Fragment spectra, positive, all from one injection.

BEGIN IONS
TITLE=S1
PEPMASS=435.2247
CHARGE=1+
70.0655 13 C4H8N+
86.0967 7 C5H12N+
110.0716 25 C5H8N3+
120.0819 9 C8H10N+
136.0762 50 C8H10NO+
137.0792 5
167.0936 8 C7H11N4O+
169.1345 5 C9H17N2O+
193.0986 30 C10H13N2O2+
194.1033 5
195.0888 17 C8H11N4O2+
215.1402 100 C10H19N2O3+
216.1455 9
290.1613 5 C13H24NO6+
END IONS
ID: Likely formula C21H30N4O6 ([M+H]+, ion C21H31N4O6+). (p = 0.95). RT = 189 s.
Possible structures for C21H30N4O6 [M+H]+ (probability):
0.14 CC(C)C(NC(=O)C1CCCN1C(=O)C(Cc1ccc(O)cc1)NC(=O)CN)C(=O)O (in silico)
0.07 CC(C)C(NC(=O)C1CCCN1C(=O)CNC(=O)C(N)Cc1ccc(O)cc1)C(=O)O (in silico)
0.79 none of these

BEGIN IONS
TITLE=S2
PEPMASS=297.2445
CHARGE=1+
67.0549 22 C5H7+
79.0549 17 C6H7+
81.0704 63 C6H9+
93.0706 35 C7H9+
95.0864 100 C7H11+
105.0703 17 C8H9+
107.0863 39 C8H11+
109.1020 58 C8H13+
119.0867 22 C9H11+
121.1023 39 C9H13+
123.1185 22 C9H15+
135.1177 40 C10H15+
147.1172 18 C11H15+
279.2330 28 C18H31O2+
END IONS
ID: The ion is C18H33O3+. (p = 1.00). RT = 349 s

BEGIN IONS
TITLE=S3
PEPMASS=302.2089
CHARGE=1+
69.0712 4 C5H9+
72.0831 4
84.0827 4
86.0970 85 C5H12N+
87.1013 4
110.0718 8 C5H8N3+
120.0808 10 C8H10N+
121.0662 9 C8H9O+
130.0674 4
130.0867 5 C6H12NO2+
132.1029 14 C6H14NO2+
143.1187 100 C7H15N2O+
147.1145 4
171.1139 5 C8H15N2O2+
END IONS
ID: Likely formula C14H27N3O4 ([M+H]+, ion C14H28N3O4+). (p = 0.95). RT = 205 s.
Possible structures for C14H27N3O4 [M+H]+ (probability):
0.17 Gly-Ile-Ile, CCC(C)C(NC(=O)C(NC(=O)CN)C(C)CC)C(=O)O
0.05 Gly-Leu-Ile, CCC(C)C(NC(=O)C(CC(C)C)NC(=O)CN)C(=O)O
0.04 Gly-Ile-Leu, CCC(C)C(NC(=O)CN)C(=O)NC(CC(C)C)C(=O)O
0.74 none of these

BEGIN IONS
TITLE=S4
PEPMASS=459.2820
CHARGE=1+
72.0818 11 C4H10N+
86.0967 51 C5H12N+
102.0558 13 C4H8NO2+
136.0759 32 C8H10NO+
183.1138 29 C9H15N2O2+
185.1670 10
201.1241 100 C9H17N2O3+
202.1274 13
215.1414 35
229.1195 41 C10H17N2O4+
229.1562 14 C11H21N2O3+
231.1710 37 C11H23N2O3+
243.1367 13
259.0983 13
END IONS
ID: Likely formula C21H38N4O7 ([M+H]+, ion C21H39N4O7+). (p = 0.96). RT = 205 s.
Possible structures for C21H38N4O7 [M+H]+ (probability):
0.11 CC(C)CC(NC(=O)C(NC(=O)C(N)CCC(=O)O)C(C)C)C(=O)NC(C(=O)O)C(C)C (in silico)
0.04 CCC(C)C(NC(=O)C(NC(=O)C(N)CCC(=O)O)C(C)C)C(=O)NC(C(=O)O)C(C)C (in silico)
0.85 none of these

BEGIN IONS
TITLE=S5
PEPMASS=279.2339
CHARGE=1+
79.0560 28
81.0705 78 C6H9+
91.0551 20 C7H7+
93.0704 38 C7H9+
95.0861 100 C7H11+
105.0704 28 C8H9+
107.0861 45 C8H11+
109.1014 44 C8H13+
119.0861 30 C9H11+
121.1020 42 C9H13+
123.1175 20 C9H15+
133.1016 20 C10H13+
135.1186 30 C10H15+
145.1018 23 C11H13+
END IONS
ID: The ion is C18H31O2+. (p = 1.00). RT = 350 s

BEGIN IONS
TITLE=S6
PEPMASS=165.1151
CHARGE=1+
66.0343 15 C4H4N+
83.0595 3
107.0612 100 C6H7N2+
108.0652 4
124.0882 69 C6H10N3+
125.0886 4
148.0866 15
163.0979 3
END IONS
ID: The ion is C8H13N4+. (p = 1.00). RT = 733 s

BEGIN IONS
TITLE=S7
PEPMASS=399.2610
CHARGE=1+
70.0654 21 C4H8N+
86.0969 20 C5H12N+
110.0716 4 C5H8N3+
120.0821 8 C8H10N+
136.0764 11 C8H10NO+
147.1146 3
157.1339 23 C8H17N2O+
159.0894 2
169.1357 4
187.1477 2
215.1405 100 C10H19N2O3+
216.1429 12
225.1210 2
229.1573 5
END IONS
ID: Likely formula C19H34N4O5 ([M+H]+, ion C19H35N4O5+). Likely class: Polypeptides. (p = 0.98). RT = 198 s.
Possible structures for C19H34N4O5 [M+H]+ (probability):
0.07 CCC(C)C(NC(=O)C(C)N)C(=O)N1CCCC1C(=O)NC(C(=O)O)C(C)C (in silico)
0.06 CC(C)CC(NC(=O)C(C)N)C(=O)N1CCCC1C(=O)NC(C(=O)O)C(C)C (in silico)
0.03 CC(C)CC(N)C(=O)NC(C)C(=O)N1CCCC1C(=O)NC(C(=O)O)C(C)C (in silico)
0.84 none of these

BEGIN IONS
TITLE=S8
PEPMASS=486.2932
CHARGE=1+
70.0653 9 C4H8N+
86.0966 15 C5H12N+
120.0812 6 C8H10N+
136.0766 9 C8H10NO+
157.0983 18 C7H13N2O2+
157.1346 16 C8H17N2O+
169.1351 4 C9H17N2O+
185.0931 14 C8H13N2O3+
185.1296 20 C9H17N2O2+
215.1405 100 C10H19N2O3+
216.1433 15
243.1365 6 C11H19N2O4+
284.1620 5 C13H22N3O4+
302.1731 17 C13H24N3O5+
END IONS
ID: Likely formula C22H39N5O7 ([M+H]+, ion C22H40N5O7+). Likely class: Polypeptides. (p = 0.96). RT = 192 s.
Possible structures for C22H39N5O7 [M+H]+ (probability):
0.09 CC(C)CC(N)C(=O)NC(C)C(=O)NC(CO)C(=O)N1CCCC1C(=O)NC(C(=O)O)C(C)C (in silico)
0.03 CC(C)CC(NC(=O)C(C)N)C(=O)NC(CO)C(=O)N1CCCC1C(=O)NC(C(=O)O)C(C)C (in silico)
0.88 none of these

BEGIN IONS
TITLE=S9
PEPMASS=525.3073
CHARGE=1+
84.0815 5 C5H10N+
86.0967 28 C5H12N+
87.1011 5
110.0725 15 C5H8N3+
120.0814 99 C8H10N+
121.0854 11
143.1183 6 C7H15N2O+
166.0870 19 C9H12NO2+
185.1678 8
219.1500 100 C13H19N2O+
220.1535 13
247.1457 47 C14H19N2O2+
248.1477 10
279.1713 27 C15H23N2O3+
END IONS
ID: Likely formula C29H40N4O5 ([M+H]+, ion C29H41N4O5+). (p = 0.98). RT = 269 s.
Possible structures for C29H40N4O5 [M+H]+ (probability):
0.18 CC(C)CC(NC(=O)C(NC(=O)C(N)Cc1ccccc1)C(C)C)C(=O)NC(Cc1ccccc1)C(=O)O (in silico)
0.05 CCC(C)C(NC(=O)C(NC(=O)C(N)Cc1ccccc1)C(C)C)C(=O)NC(Cc1ccccc1)C(=O)O (in silico)
0.77 none of these

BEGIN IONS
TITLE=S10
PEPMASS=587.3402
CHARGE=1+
86.0972 19 C5H12N+
120.0815 13 C8H10N+
141.1029 11 C7H13N2O+
183.1129 12
186.1247 20 C8H16N3O2+
200.1406 100 C9H18N3O2+
201.1434 8
215.1415 21
228.1359 56 C10H18N3O3+
229.1413 8
243.1370 11 C12H15N6+
245.0751 11 C4H13N4O8+
357.1775 45 C15H25N4O6+
358.1781 11
END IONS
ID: Likely formula C26H46N6O9 ([M+H]+, ion C26H47N6O9+). Likely class: Carboxylic acids and derivatives. (p = 0.97). RT = 227 s

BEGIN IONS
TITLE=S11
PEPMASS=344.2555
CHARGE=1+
70.0666 11
72.0815 21 C4H10N+
86.0970 100 C5H12N+
110.0716 14 C5H8N3+
120.0815 8 C8H10N+
132.1046 11
142.1233 9 C8H16NO+
156.0782 31 C6H10N3O2+
183.1514 14
185.1658 42 C10H21N2O+
187.1443 17 C9H19N2O2+
199.1823 16 C11H23N2O+
229.1565 41 C11H21N2O3+
233.1501 10 C10H21N2O4+
END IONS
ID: Likely formula C17H33N3O4 ([M+H]+, ion C17H34N3O4+). Likely class: Polypeptides. (p = 0.97). RT = 210 s

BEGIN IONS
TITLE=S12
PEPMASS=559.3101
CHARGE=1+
86.0973 23 C5H12N+
155.1191 10 C8H15N2O+
173.1311 14
197.1300 10 C10H17N2O2+
200.1406 100 C9H18N3O2+
201.0895 18 C9H9N6+
201.1253 25 C9H17N2O3+
214.1566 19 C10H20N3O2+
215.1395 18 C10H19N2O3+
228.1359 52 C10H18N3O3+
242.1522 11 C11H20N3O3+
243.1343 20
332.1839 12 C14H26N3O6+
341.2212 19 C16H29N4O4+
END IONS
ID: Likely formula C24H42N6O9 ([M+H]+, ion C24H43N6O9+). (p = 0.94). RT = 206 s

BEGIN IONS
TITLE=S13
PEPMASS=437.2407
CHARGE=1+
86.0972 34 C5H12N+
110.0721 27 C5H8N3+
120.0810 100 C8H10N+
121.0843 16
129.1034 10 C6H13N2O+
130.0648 13
136.0762 25 C8H10NO+
159.0914 18
175.1186 9
177.1028 66 C10H13N2O+
191.1179 9
205.0982 15 C11H13N2O2+
233.1582 15
373.0984 11
END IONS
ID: Likely formula C21H32N4O6 ([M+H]+, ion C21H33N4O6+). Likely class: Polypeptides. (p = 0.91). RT = 211 s

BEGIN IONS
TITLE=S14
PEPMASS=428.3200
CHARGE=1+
109.1021 5 C8H13+
120.0831 100
121.0849 10
123.1160 6
131.0509 5
166.0873 53 C9H12NO2+
167.0942 8
311.2954 13
428.3144 14 C27H42NO3+ (precursor)
END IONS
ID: FA 18:2 amide of phenylalanine, C27H41NO3, [M+H]+ (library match). (N-acyl amide). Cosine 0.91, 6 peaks. RT = 471 s

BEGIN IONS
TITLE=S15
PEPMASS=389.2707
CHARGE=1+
133.1024 12 C10H13+
145.1023 46 C11H13+
147.1183 84 C11H15+
159.1183 17 C12H15+
161.1349 17
199.1493 33 C15H19+
211.1492 15 C16H19+
213.1646 26 C16H21+
307.2446 24 C23H31+
325.2551 100 C23H33O+
326.2591 26
335.2386 23 C24H31O+
353.2508 36 C24H33O2+
371.2597 25 C24H35O3+
END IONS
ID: The ion is C24H37O4+. Likely class: Steroids and steroid derivatives. (p = 1.00). RT = 359 s

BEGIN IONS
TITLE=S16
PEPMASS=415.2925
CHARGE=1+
70.0659 5 C4H8N+
72.0809 12 C4H10N+
86.0964 41 C5H12N+
110.0714 12 C5H8N3+
120.0803 14
132.1030 12 C6H14NO2+
136.0761 6 C8H10NO+
157.1338 100 C8H17N2O+
158.1386 7
159.0943 6
185.1288 38 C9H17N2O2+
185.1672 9
229.1559 17 C11H21N2O3+
231.1708 13 C11H23N2O3+
END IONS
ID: Likely formula C20H38N4O5 ([M+H]+, ion C20H39N4O5+). Likely class: Polypeptides. (p = 0.97). RT = 222 s

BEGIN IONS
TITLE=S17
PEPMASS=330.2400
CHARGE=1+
72.0817 61 C4H10N+
86.0965 86 C5H12N+
110.0709 19
120.0815 16 C8H10N+
128.1088 13
132.0832 9
132.1017 12
136.0757 11 C8H10NO+
171.1495 83 C9H19N2O+
173.1293 100 C8H17N2O2+
185.1667 16 C10H21N2O+
199.1458 9 C10H19N2O2+
217.1560 11 C10H21N2O3+
231.1723 20 C11H23N2O3+
END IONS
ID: Likely formula C16H31N3O4 ([M+H]+, ion C16H32N3O4+). (p = 0.98). RT = 199 s.
Possible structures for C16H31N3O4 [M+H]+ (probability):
0.30 Val-Val-Ile, CCC(C)C(NC(=O)C(NC(=O)C(N)C(C)C)C(C)C)C(=O)O
0.09 Val-Val-Leu, CC(C)CC(NC(=O)C(NC(=O)C(N)C(C)C)C(C)C)C(=O)O
0.61 none of these

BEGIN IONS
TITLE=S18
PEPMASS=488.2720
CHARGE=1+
84.0463 19
86.0965 59 C5H12N+
102.0552 24 C4H8NO2+
110.0730 20
120.0819 19 C8H10N+
181.0605 18 C6H7N5O2+•
183.1147 17 C9H15N2O2+
199.0726 33 C8H11N2O4+
200.1421 19
215.1398 17 C10H19N2O3+
216.1003 38
226.0831 46 C9H12N3O4+
244.0948 100 C9H14N3O5+
294.1455 30 C14H20N3O4+
END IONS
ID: Likely formula C21H37N5O8 ([M+H]+, ion C21H38N5O8+). Likely class: Polypeptides. (p = 0.96). RT = 204 s.
Possible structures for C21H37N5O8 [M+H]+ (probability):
0.06 CC(C)CC(NC(=O)C(CC(C)C)NC(=O)C(CC(N)=O)NC(=O)C(N)CCC(=O)O)C(=O)O (in silico)
0.05 CCC(C)C(NC(=O)C(CC(N)=O)NC(=O)C(N)CCC(=O)O)C(=O)NC(CC(C)C)C(=O)O (in silico)
0.03 CCC(C)C(NC(=O)C(CC(C)C)NC(=O)C(CC(N)=O)NC(=O)C(N)CCC(=O)O)C(=O)O (in silico)
0.86 none of these

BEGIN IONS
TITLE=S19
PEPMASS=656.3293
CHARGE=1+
86.0974 26 C5H12N+
120.0808 62 C8H10N+
136.0766 15 C8H10NO+
187.1452 81 C9H19N2O2+
213.0872 19 C7H11N5O3+•
215.1415 37
249.1224 51
277.1196 100 C14H17N2O4+
278.1214 19
279.1731 17 C15H23N2O3+
360.1539 52 C13H22N5O7+
378.1671 75 C18H24N3O6+
379.1672 17 C22H23N2O4+
473.2406 17 C24H33N4O6+
END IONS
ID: Likely formula C33H45N5O9 ([M+H]+, ion C33H46N5O9+). Likely class: Carboxylic acids and derivatives. (p = 0.98). RT = 253 s.
Possible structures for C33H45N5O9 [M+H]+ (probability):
0.12 CCC(C)C(NC(=O)C(NC(=O)C(CCC(=O)O)NC(=O)C(N)Cc1ccccc1)C(C)O)C(=O)NC(Cc1ccccc1)C(=O)O (in silico)
0.07 CC(C)CC(NC(=O)C(NC(=O)C(CCC(=O)O)NC(=O)C(N)Cc1ccccc1)C(C)O)C(=O)NC(Cc1ccccc1)C(=O)O (in silico)
0.81 none of these

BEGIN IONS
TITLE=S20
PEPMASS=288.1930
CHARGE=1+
70.0658 9 C4H8N+
72.0808 42 C4H10N+
86.0964 54 C5H12N+
110.0730 9
120.0836 15
129.1026 100 C6H13N2O+
130.0864 11 C6H12NO2+
132.1016 14
143.1202 27
157.1009 8
159.0898 10
170.0969 13 C12H12N+
186.0934 32
286.1442 18
END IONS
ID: Likely formula C13H25N3O4 ([M+H]+, ion C13H26N3O4+). (p = 0.98). RT = 186 s

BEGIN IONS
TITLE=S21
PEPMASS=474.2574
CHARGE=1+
86.0967 65 C5H12N+
102.0557 28 C4H8NO2+
157.0613 28 C6H9N2O3+
171.0764 18 C5H9N5O2+•
181.0618 26 C8H9N2O3+
187.1081 21 C8H15N2O3+
197.1306 18
199.0724 41 C8H11N2O4+
215.1411 23 C10H19N2O3+
216.0988 100 C8H14N3O4+
226.0847 18 C11H14O5+•
231.1719 26 C11H23N2O3+
244.0936 81 C9H14N3O5+
245.0788 16 C9H13N2O6+
END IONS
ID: Likely formula C20H35N5O8 ([M+H]+, ion C20H36N5O8+). (p = 0.92). RT = 190 s.
Possible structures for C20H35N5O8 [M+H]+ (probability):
0.10 CC(C)CC(NC(=O)C(CCC(=O)O)NC(=O)C(N)CC(N)=O)C(=O)NC(C(=O)O)C(C)C (in silico)
0.03 CCC(C)C(NC(=O)C(CCC(=O)O)NC(=O)C(N)CC(N)=O)C(=O)NC(C(=O)O)C(C)C (in silico)
0.87 none of these

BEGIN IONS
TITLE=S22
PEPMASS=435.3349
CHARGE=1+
112.0877 11 C5H10N3+
115.0869 7 C5H11N2O+
116.0698 19
119.0855 23 C9H11+
121.1028 7 C9H13+
130.0993 10
158.0952 37
159.0982 8
175.1219 46
303.1194 9
376.2860 13 C23H38NO3+
377.2926 8 C21H37N4O2+
418.3041 13
435.3344 100 C24H43N4O3+ (precursor)
END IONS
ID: Likely formula C24H42N4O3 ([M+H]+, ion C24H43N4O3+). (p = 0.95). RT = 364 s

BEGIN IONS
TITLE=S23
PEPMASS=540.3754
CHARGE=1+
70.0657 7 C4H8N+
86.0961 29 C5H12N+
120.0810 13 C8H10N+
136.0767 9 C8H10NO+
159.0928 7 C10H11N2+
185.1655 33 C10H21N2O+
197.1286 7
211.1461 8 C11H19N2O2+
213.1606 44 C11H21N2O2+
214.1616 7
215.1398 10 C10H19N2O3+
229.1553 100 C11H21N2O3+
230.1600 19
328.2253 7 C16H30N3O4+
END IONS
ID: Likely formula C27H49N5O6 ([M+H]+, ion C27H50N5O6+). (p = 0.92). RT = 244 s

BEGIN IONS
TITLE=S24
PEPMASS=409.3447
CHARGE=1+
81.0722 6
84.0819 100 C5H10N+
85.0848 7
95.0861 8 C7H11+
107.0856 7 C8H11+
121.1022 11 C9H13+
123.1168 5 C9H15+
129.1030 61 C6H13N2O+
130.0873 89 C6H12NO2+
147.1140 48 C6H15N2O2+
357.2867 7
370.8856 12
388.8921 6
409.3484 47 C24H45N2O3+ (precursor)
END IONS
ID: [M+H]+ of C24H44N2O3. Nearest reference: FA 18:2 amide of lysine; the fit is partial. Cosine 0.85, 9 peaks. RT = 377 s

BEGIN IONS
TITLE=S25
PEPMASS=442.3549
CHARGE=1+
81.0715 16
85.0292 42 C4H5O2+
109.1021 19 C8H13+
119.0873 15
133.1017 18 C10H13+
161.1322 16
163.1490 20 C12H19+
173.1335 19 C13H17+
189.1665 16
201.1644 26 C15H21+
203.1788 23
353.2037 35
371.2119 58
442.3532 100 C25H48NO5+ (precursor)
END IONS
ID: [M+H]+ of CAR 18:1;O, C25H47NO5 (rule-based lipid annotation). RT = 347 s

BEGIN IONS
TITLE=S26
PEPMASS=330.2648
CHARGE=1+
93.0699 16 C7H9+
95.0854 17 C7H11+
97.1016 31 C7H13+
109.1025 21 C8H13+
110.0698 20
120.0829 33
154.1251 14
159.0932 29
276.2332 24 C18H30NO+
294.2443 57 C18H32NO2+
295.2465 20
312.2556 100 C18H34NO3+
314.2684 24
330.2659 93 C18H36NO4+ (precursor)
END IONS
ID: The ion is C18H36NO4+. (p = 0.98). RT = 248 s

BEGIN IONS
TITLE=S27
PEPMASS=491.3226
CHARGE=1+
86.0970 68 C5H12N+
120.0817 100 C8H10N+
159.0912 12
185.1665 41 C10H21N2O+
213.1603 23 C11H21N2O2+
219.1501 29 C13H19N2O+
229.1549 42
231.1712 25 C11H23N2O3+
233.1650 77
234.1669 12
247.1448 13 C14H19N2O2+
261.1607 45 C15H21N2O2+
262.1640 18
279.1724 14 C15H23N2O3+
END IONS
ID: Likely formula C26H42N4O5 ([M+H]+, ion C26H43N4O5+). Likely class: Polypeptides. (p = 0.93). RT = 255 s

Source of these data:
Organism: Mus musculus
Instrument: maXis
Study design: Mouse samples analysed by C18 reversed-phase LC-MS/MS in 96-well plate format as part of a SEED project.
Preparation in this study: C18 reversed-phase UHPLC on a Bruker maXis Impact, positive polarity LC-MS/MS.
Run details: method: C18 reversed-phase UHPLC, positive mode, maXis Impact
Title: SEED - select analysis files
Repository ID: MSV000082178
